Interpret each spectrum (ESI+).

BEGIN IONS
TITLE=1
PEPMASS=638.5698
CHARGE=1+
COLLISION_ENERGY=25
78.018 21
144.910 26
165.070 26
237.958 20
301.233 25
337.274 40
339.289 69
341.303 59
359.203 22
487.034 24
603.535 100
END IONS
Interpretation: Ion formula C39H76NO5+; adduct and structure open. Class: Glycerolipids. Eluted at 21.9 min.

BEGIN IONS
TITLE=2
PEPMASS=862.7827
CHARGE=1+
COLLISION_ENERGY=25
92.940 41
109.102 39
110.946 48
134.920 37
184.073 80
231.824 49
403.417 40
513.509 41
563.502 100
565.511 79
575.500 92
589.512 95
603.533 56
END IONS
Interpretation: Formula only (level 4): ion C54H104NO6+; adduct uncertain. Eluted at 22.3 min.

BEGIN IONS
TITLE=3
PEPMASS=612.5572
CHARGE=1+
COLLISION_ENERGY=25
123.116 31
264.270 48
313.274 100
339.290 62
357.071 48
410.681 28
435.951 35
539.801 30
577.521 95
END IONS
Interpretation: Ion formula C37H74NO5+; adduct and structure open. Class: Glycerolipids. Eluted at 22.6 min.

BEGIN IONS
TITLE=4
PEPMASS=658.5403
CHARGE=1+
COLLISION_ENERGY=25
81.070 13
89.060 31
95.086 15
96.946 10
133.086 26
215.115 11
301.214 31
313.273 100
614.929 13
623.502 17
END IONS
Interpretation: Ion C41H72NO5+, likely [M+NH4]+ of C41H68O5; structure open. Class: Glycerolipids. Eluted at 22.7 min.

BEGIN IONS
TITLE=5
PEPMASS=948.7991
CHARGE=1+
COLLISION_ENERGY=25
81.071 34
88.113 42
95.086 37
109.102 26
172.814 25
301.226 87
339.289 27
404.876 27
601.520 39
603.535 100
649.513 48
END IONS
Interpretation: Ion formula C61H106NO6+; adduct and structure open. Class: Glycerolipids. Eluted at 22.7 min.

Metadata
Acquired on: Thermo Q Exactive Plus Orbitrap
Method: positive mode, reversed phase C18
Run type: pooled QC
This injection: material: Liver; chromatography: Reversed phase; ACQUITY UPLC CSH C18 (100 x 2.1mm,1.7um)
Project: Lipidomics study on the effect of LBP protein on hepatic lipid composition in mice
